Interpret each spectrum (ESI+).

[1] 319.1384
133.0497:4 139.0026:12 157.0135:16[C6H5O5+] 157.0495:100[C7H9O4+] 158.0529:9 167.0339:9[C8H7O4+] 185.0443:10[C8H9O5+] 203.0906:7[C9H15O5+] 213.0753:3[C10H13O5+]
Best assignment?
C14H22O8, seen as [M+H]+. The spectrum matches Acetyltriethyl citrate, O(CC)C(=O)CC(CC(=O)OCC)(OC(C)=O)C(=O)OCC (MSI level 2). Class: Carboxylic acids and derivatives. Elutes at 10.9 min.

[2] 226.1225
69.0455:4 90.9772:14 91.0547:100[C7H7+] 92.0579:7 181.1007:3 207.1856:46 208.1883:7
Which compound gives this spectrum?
Ion formula C15H16NO+; adduct and structure open. Class: Benzene and substituted derivatives. Elutes at 11.0 min.

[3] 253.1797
59.0612:43 81.0705:62[C6H9+] 85.0652:58[C5H9O+] 95.0860:33[C7H11+] 107.0857:33[C8H11+] 109.1015:57[C8H13+] 119.0855:39[C9H11+] 121.1012:100[C9H13+] 127.0752:49[C7H11O2+] 175.1477:25[C13H19+]
Which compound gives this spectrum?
C15H25O3+; most likely C15H24O3 as [M+H]+. No structure assigned. Elutes at 11.4 min.
Structure candidates for C15H24O3 [M+H]+, most likely first: tricinonoic acid, C=C(C=CC(CCC(C)=O)C(C)C)CCC(=O)O (15%); 7-methylidene-10-oxo-4-propan-2-ylundec-5-enoic acid, C=C(C=CC(CCC(=O)O)C(C)C)CCC(C)=O (8%); something else (77%)

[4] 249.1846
59.0500:24[C3H7O+] 95.0859:7[C7H11+] 133.1011:8[C10H13+] 147.1167:12[C11H15+] 161.0961:44[C11H13O+] 189.1640:11[C14H21+] 191.1431:8[C13H19O+] 231.1743:100[C16H23O+] 232.1780:22 249.1847:36[C16H25O2+ (precursor)]
What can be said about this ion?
Ion formula C16H25O2+; adduct and structure open. Elutes at 11.4 min.

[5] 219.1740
75.8841:1 82.9453:2 93.0702:2[C7H9+] 95.0861:2[C7H11+] 105.0700:2[C8H9+] 159.1161:2[C12H15+] 175.1492:2 201.0909:2 203.1426:11[C14H19O+] 219.1740:100[C15H23O+ (precursor)]
Identity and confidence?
Ion formula C15H23O+; adduct and structure open. Elutes at 11.7 min.

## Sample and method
Species named by the depositors: Water
Preparation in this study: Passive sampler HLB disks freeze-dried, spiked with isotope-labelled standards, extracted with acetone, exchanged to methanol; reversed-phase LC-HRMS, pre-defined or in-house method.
Method: in-house method, reversed-phase LC-HRMS
Material: river water passive sampler extract
Keywords: Network
MassIVE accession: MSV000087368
